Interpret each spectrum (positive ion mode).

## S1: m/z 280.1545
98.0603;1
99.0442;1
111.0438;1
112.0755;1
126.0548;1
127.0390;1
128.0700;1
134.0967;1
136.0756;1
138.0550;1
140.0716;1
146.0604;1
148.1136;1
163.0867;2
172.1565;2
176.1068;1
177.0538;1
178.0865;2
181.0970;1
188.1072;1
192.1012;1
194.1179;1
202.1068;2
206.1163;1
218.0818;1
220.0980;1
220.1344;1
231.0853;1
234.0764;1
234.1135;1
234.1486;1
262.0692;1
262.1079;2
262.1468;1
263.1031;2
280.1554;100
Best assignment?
Ion formula C15H22NO4+; adduct and structure open. Retention time: 1.8 min.
Annotated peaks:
98.0603: C5H8NO+
99.0442: C5H7O2+
111.0438: C6H7O2+
112.0755: C6H10NO+
126.0548: C6H8NO2+
127.0390: C6H7O3+
128.0700: C6H10NO2+
134.0967: C9H12N+
136.0756: C8H10NO+
138.0550: C7H8NO2+
140.0716: C7H10NO2+
146.0604: C9H8NO+
176.1068: C11H14NO+
177.0538: C10H9O3+
178.0865: C10H12NO2+
188.1072: C12H14NO+
192.1012: C11H14NO2+
194.1179: C11H16NO2+
202.1068: C9H16NO4+
218.0818: C12H12NO3+
234.1135: C13H16NO3+
234.1486: C14H20NO2+
280.1554: C15H22NO4+ (precursor)

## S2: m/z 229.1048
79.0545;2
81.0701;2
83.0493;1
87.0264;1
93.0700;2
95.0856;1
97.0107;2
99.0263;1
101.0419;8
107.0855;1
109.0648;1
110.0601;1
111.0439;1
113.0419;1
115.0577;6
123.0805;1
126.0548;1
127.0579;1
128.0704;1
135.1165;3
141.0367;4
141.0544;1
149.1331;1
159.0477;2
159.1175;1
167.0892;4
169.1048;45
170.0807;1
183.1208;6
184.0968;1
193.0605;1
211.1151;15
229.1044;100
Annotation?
No confident match or formula. Retention time: 1.8 min.

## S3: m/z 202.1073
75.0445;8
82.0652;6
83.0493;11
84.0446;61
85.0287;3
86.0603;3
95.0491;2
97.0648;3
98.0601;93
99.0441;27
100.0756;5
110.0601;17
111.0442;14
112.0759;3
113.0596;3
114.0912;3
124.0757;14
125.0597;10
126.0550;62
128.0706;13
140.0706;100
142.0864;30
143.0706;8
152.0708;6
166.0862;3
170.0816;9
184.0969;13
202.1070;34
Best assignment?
Ion formula C9H16NO4+; adduct and structure open. Retention time: 1.9 min.
Annotated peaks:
75.0445: C3H7O2+
82.0652: C5H8N+
83.0493: C5H7O+
84.0446: C4H6NO+
98.0601: C5H8NO+
99.0441: C5H7O2+
100.0756: C5H10NO+
110.0601: C6H8NO+
111.0442: C6H7O2+
124.0757: C7H10NO+
125.0597: C7H9O2+
126.0550: C6H8NO2+
128.0706: C6H10NO2+
140.0706: C7H10NO2+
142.0864: C7H12NO2+
143.0706: C7H11O3+
152.0708: C8H10NO2+
170.0816: C8H12NO3+
184.0969: C9H14NO3+
202.1070: C9H16NO4+ (precursor)

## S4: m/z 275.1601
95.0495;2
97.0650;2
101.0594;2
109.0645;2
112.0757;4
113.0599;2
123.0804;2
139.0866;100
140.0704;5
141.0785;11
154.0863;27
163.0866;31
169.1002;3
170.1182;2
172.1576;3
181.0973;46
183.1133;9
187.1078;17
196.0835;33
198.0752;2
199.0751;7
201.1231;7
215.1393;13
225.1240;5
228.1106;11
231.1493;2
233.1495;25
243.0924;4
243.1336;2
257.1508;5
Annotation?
Ion formula C12H23N2O5+; adduct and structure open. Retention time: 1.9 min.
Annotated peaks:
112.0757: C6H10NO+
139.0866: C7H11N2O+
140.0704: C7H10NO2+
154.0863: C8H12NO2+
163.0866: C9H11N2O+
181.0973: C9H13N2O2+
183.1133: C9H15N2O2+
187.1078: C8H15N2O3+
196.0835: C9H12N2O3+•
201.1231: C9H17N2O3+
215.1393: C10H19N2O3+
225.1240: C11H17N2O3+
228.1106: C10H16N2O4+•
233.1495: C10H21N2O4+

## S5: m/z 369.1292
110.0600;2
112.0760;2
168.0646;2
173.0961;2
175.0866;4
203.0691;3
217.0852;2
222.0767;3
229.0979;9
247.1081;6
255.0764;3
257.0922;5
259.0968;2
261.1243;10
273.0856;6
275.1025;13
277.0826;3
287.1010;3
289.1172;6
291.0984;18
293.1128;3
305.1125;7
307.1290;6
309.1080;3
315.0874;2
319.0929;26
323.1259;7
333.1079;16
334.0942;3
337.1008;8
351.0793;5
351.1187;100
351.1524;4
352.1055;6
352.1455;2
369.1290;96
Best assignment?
Likely formula C16H20N2O8 ([M+H]+, ion C16H21N2O8+). Retention time: 1.9 min.
Annotated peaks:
175.0866: C10H11N2O+
229.0979: C13H13N2O2+
247.1081: C13H15N2O3+
257.0922: C14H13N2O3+
261.1243: C14H17N2O3+
275.1025: C14H15N2O4+
291.0984: C14H15N2O5+
305.1125: C15H17N2O5+
307.1290: C15H19N2O5+
319.0929: C15H15N2O6+
333.1079: C16H17N2O6+
351.1187: C16H19N2O7+
369.1290: C16H21N2O8+ (precursor)

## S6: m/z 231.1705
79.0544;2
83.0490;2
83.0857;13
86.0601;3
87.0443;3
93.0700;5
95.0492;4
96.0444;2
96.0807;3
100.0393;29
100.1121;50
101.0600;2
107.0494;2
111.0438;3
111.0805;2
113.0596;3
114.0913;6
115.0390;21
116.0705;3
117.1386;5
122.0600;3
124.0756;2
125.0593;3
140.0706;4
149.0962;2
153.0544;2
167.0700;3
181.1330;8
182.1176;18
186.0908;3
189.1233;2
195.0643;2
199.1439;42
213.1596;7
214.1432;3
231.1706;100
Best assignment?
Likely formula C11H22N2O3 ([M+H]+, ion C11H23N2O3+). Retention time: 1.9 min.
Annotated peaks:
79.0544: C6H7+
83.0857: C6H11+
86.0601: C4H8NO+
87.0443: C4H7O2+
93.0700: C7H9+
95.0492: C6H7O+
96.0444: C5H6NO+
96.0807: C6H10N+
100.0393: C4H6NO2+
100.1121: C6H14N+
111.0438: C6H7O2+
111.0805: C7H11O+
113.0596: C6H9O2+
114.0913: C6H12NO+
115.0390: C5H7O3+
116.0705: C5H10NO2+
117.1386: C6H17N2+
122.0600: C7H8NO+
125.0593: C7H9O2+
149.0962: C10H13O+
181.1330: C10H17N2O+
182.1176: C10H16NO2+
199.1439: C10H19N2O2+
213.1596: C11H21N2O2+
214.1432: C11H20NO3+
231.1706: C11H23N2O3+ (precursor)
Ranked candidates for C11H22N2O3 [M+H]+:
methyl 4-(6-aminohexylamino)-4-oxobutanoate, COC(=O)CCC(=O)NCCCCCCN: 44%
none of these: 56%

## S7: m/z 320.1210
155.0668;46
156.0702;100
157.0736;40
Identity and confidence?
Unassigned. Retention time: 2.0 min.

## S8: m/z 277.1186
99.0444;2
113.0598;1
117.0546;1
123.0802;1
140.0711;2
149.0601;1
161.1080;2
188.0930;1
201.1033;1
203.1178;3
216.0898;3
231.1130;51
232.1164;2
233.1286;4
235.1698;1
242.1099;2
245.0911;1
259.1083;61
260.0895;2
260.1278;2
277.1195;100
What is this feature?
Ion formula C14H17N2O4+; adduct and structure open. Retention time: 2.1 min.
Annotated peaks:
203.1178: C12H15N2O+
231.1130: C13H15N2O2+
233.1286: C13H17N2O2+
259.1083: C14H15N2O3+
277.1195: C14H17N2O4+ (precursor)

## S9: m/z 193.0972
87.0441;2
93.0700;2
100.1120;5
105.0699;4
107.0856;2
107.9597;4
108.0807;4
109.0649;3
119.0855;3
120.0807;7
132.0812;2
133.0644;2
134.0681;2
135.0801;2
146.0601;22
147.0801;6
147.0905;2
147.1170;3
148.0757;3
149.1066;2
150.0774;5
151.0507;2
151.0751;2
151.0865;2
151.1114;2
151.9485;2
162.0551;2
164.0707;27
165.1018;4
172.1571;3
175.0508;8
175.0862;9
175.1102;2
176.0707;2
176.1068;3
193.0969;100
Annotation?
Ion formula C10H13N2O2+; adduct and structure open. Retention time: 2.1 min.
Annotated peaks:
87.0441: C4H7O2+
93.0700: C7H9+
105.0699: C8H9+
107.0856: C8H11+
108.0807: C7H10N+
109.0649: C7H9O+
119.0855: C9H11+
120.0807: C8H10N+
132.0812: C9H10N+
133.0644: C9H9O+
135.0801: C9H11O+
146.0601: C9H8NO+
148.0757: C9H10NO+
149.1066: C9H13N2+
151.0507: C7H7N2O2+
151.0751: C9H11O2+
151.0865: C8H11N2O+
162.0551: C9H8NO2+
164.0707: C9H10NO2+
165.1018: C9H13N2O+
175.0862: C10H11N2O+
176.0707: C10H10NO2+
193.0969: C10H13N2O2+ (precursor)

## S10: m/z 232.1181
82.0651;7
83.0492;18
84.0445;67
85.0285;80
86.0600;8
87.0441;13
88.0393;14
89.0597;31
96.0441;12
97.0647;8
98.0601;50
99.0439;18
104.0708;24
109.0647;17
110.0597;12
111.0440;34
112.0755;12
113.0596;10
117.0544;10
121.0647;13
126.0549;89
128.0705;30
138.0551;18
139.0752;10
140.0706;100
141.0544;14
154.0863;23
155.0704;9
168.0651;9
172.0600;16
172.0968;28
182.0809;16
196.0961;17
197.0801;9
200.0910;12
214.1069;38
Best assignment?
Ion formula C10H18NO5+; adduct and structure open. Retention time: 2.1 min.
Annotated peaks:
82.0651: C5H8N+
83.0492: C5H7O+
84.0445: C4H6NO+
85.0285: C4H5O2+
86.0600: C4H8NO+
87.0441: C4H7O2+
88.0393: C3H6NO2+
89.0597: C4H9O2+
96.0441: C5H6NO+
97.0647: C6H9O+
98.0601: C5H8NO+
99.0439: C5H7O2+
104.0708: C4H10NO2+
109.0647: C7H9O+
110.0597: C6H8NO+
111.0440: C6H7O2+
112.0755: C6H10NO+
113.0596: C6H9O2+
117.0544: C5H9O3+
121.0647: C8H9O+
126.0549: C6H8NO2+
128.0705: C6H10NO2+
138.0551: C7H8NO2+
139.0752: C8H11O2+
140.0706: C7H10NO2+
141.0544: C7H9O3+
154.0863: C8H12NO2+
155.0704: C8H11O3+
168.0651: C8H10NO3+
172.0600: C7H10NO4+
172.0968: C8H14NO3+
182.0809: C9H12NO3+
196.0961: C10H14NO3+
197.0801: C10H13O4+
200.0910: C9H14NO4+
214.1069: C10H16NO4+

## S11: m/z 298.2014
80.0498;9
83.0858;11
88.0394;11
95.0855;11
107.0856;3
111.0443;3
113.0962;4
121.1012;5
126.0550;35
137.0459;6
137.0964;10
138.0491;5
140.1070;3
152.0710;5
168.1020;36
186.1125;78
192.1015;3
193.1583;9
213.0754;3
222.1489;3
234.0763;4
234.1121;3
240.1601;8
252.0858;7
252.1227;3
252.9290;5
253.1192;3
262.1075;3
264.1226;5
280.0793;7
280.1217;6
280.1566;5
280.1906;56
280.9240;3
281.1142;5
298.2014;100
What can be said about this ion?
Ion formula C16H28NO4+; adduct and structure open. Retention time: 2.1 min.
Annotated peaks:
80.0498: C5H6N+
83.0858: C6H11+
88.0394: C3H6NO2+
95.0855: C7H11+
113.0962: C7H13O+
121.1012: C9H13+
126.0550: C6H8NO2+
137.0964: C9H13O+
140.1070: C8H14NO+
152.0710: C8H10NO2+
168.1020: C9H14NO2+
186.1125: C9H16NO3+
193.1583: C13H21O+
222.1489: C13H20NO2+
240.1601: C13H22NO3+
280.1906: C16H26NO3+
298.2014: C16H28NO4+ (precursor)

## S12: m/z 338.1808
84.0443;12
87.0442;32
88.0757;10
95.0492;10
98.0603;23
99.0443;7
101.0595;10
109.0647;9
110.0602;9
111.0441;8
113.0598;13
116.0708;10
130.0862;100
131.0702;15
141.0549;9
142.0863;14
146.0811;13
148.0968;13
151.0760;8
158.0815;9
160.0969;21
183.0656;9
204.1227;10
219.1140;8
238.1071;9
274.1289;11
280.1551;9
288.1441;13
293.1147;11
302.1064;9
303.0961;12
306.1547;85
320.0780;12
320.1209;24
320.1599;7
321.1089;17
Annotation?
Likely formula C14H27NO8 ([M+H]+, ion C14H28NO8+). Likely class: Organooxygen compounds. Retention time: 2.1 min.
Annotated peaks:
84.0443: C4H6NO+
87.0442: C4H7O2+
88.0757: C4H10NO+
95.0492: C6H7O+
98.0603: C5H8NO+
99.0443: C5H7O2+
101.0595: C5H9O2+
109.0647: C7H9O+
110.0602: C6H8NO+
111.0441: C6H7O2+
113.0598: C6H9O2+
116.0708: C5H10NO2+
130.0862: C6H12NO2+
131.0702: C6H11O3+
141.0549: C7H9O3+
142.0863: C7H12NO2+
146.0811: C6H12NO3+
148.0968: C6H14NO3+
151.0760: C9H11O2+
158.0815: C7H12NO3+
160.0969: C7H14NO3+
183.0656: C9H11O4+
204.1227: C9H18NO4+
238.1071: C12H16NO4+
274.1289: C12H20NO6+
288.1441: C13H22NO6+
306.1547: C13H24NO7+

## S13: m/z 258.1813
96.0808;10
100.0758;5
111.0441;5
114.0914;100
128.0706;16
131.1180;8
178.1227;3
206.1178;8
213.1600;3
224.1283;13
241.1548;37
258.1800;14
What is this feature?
Likely formula C12H23N3O3 ([M+H]+, ion C12H24N3O3+). Likely class: Fatty Acyls. Retention time: 2.2 min.
Annotated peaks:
96.0808: C6H10N+
100.0758: C5H10NO+
111.0441: C6H7O2+
114.0914: C6H12NO+
128.0706: C6H10NO2+
131.1180: C6H15N2O+
241.1548: C12H21N2O3+
258.1800: C12H24N3O3+ (precursor)
Ranked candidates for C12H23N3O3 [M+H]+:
NC(=O)CCCCCNC(=O)CCCCC(N)=O (in silico): 18%
none of these: 82%

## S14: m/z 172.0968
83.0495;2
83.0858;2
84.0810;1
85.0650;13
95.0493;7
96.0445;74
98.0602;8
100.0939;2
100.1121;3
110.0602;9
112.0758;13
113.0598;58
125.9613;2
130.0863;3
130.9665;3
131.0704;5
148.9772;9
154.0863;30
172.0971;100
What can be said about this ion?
Ion formula C8H14NO3+; adduct and structure open. Retention time: 2.2 min.
Annotated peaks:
85.0650: C5H9O+
95.0493: C6H7O+
96.0445: C5H6NO+
98.0602: C5H8NO+
100.1121: C6H14N+
110.0602: C6H8NO+
112.0758: C6H10NO+
113.0598: C6H9O2+
131.0704: C6H11O3+
154.0863: C8H12NO2+
172.0971: C8H14NO3+ (precursor)

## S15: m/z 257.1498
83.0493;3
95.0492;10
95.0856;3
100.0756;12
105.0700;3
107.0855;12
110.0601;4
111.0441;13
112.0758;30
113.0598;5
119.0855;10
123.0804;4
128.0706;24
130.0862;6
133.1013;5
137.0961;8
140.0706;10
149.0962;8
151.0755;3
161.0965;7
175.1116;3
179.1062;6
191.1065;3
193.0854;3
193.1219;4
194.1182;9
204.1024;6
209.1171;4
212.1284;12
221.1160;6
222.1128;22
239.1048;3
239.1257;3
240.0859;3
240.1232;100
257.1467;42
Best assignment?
Ion formula C12H21N2O4+; adduct and structure open. Retention time: 2.2 min.
Annotated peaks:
95.0492: C6H7O+
100.0756: C5H10NO+
107.0855: C8H11+
111.0441: C6H7O2+
112.0758: C6H10NO+
113.0598: C6H9O2+
119.0855: C9H11+
128.0706: C6H10NO2+
130.0862: C6H12NO2+
133.1013: C10H13+
137.0961: C9H13O+
140.0706: C7H10NO2+
149.0962: C10H13O+
161.0965: C11H13O+
179.1062: C11H15O2+
194.1182: C11H16NO2+
204.1024: C12H14NO2+
212.1284: C11H18NO3+
222.1128: C12H16NO3+
240.1232: C12H18NO4+
257.1467: C12H21N2O4+ (precursor)

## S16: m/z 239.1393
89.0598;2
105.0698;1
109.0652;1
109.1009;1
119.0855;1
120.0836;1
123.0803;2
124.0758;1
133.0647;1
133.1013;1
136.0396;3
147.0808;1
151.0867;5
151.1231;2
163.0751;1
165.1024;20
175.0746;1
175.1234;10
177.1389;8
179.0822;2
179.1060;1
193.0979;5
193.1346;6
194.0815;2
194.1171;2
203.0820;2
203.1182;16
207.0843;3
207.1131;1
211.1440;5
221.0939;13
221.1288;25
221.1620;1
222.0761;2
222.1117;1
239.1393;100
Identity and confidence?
Ion formula C12H19N2O3+; adduct and structure open. Retention time: 2.3 min.
Annotated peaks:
105.0698: C8H9+
109.0652: C7H9O+
109.1009: C8H13+
119.0855: C9H11+
124.0758: C7H10NO+
133.0647: C9H9O+
136.0396: C7H6NO2+
147.0808: C10H11O+
151.0867: C8H11N2O+
151.1231: C9H15N2+
165.1024: C9H13N2O+
175.1234: C11H15N2+
177.1389: C11H17N2+
179.0822: C9H11N2O2+
179.1060: C11H15O2+
193.0979: C10H13N2O2+
193.1346: C11H17N2O+
194.0815: C10H12NO3+
194.1171: C11H16NO2+
203.1182: C12H15N2O+
207.1131: C11H15N2O2+
211.1440: C11H19N2O2+
221.1288: C12H17N2O2+
239.1393: C12H19N2O3+ (precursor)

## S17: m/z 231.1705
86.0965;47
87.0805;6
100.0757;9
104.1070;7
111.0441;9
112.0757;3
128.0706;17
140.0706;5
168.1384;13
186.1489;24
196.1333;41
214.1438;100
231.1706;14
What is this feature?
Likely formula C11H22N2O3 ([M+H]+, ion C11H23N2O3+). Likely class: Fatty Acyls. Retention time: 2.4 min.
Annotated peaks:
86.0965: C5H12N+
87.0805: C5H11O+
100.0757: C5H10NO+
104.1070: C5H14NO+
111.0441: C6H7O2+
128.0706: C6H10NO2+
168.1384: C10H18NO+
186.1489: C10H20NO2+
196.1333: C11H18NO2+
214.1438: C11H20NO3+
231.1706: C11H23N2O3+ (precursor)
Ranked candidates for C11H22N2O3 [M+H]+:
NC(=O)CCCCC(=O)NCCCCCO (in silico): 14%
none of these: 86%

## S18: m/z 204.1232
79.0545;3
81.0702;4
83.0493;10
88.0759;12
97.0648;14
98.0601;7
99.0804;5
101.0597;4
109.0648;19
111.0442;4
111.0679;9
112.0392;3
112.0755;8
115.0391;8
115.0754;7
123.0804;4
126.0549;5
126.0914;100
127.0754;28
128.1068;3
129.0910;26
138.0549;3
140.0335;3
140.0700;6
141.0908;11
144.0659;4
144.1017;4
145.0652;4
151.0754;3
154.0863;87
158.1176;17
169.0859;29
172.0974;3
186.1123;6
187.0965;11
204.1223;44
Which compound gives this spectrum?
Ion formula C9H18NO4+; adduct and structure open. Retention time: 2.4 min.
Annotated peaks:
83.0493: C5H7O+
97.0648: C6H9O+
99.0804: C6H11O+
109.0648: C7H9O+
115.0391: C5H7O3+
115.0754: C6H11O2+
127.0754: C7H11O2+
129.0910: C7H13O2+
141.0908: C8H13O2+
154.0863: C8H12NO2+
158.1176: C8H16NO2+
169.0859: C9H13O3+
186.1123: C9H16NO3+
187.0965: C9H15O4+
204.1223: C9H18NO4+ (precursor)

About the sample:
Source given for the study: environmental samples
Instrument: Q Exactive
Material: seawater dissolved organic matter extract
Setting: dark incubation experiment
Extract: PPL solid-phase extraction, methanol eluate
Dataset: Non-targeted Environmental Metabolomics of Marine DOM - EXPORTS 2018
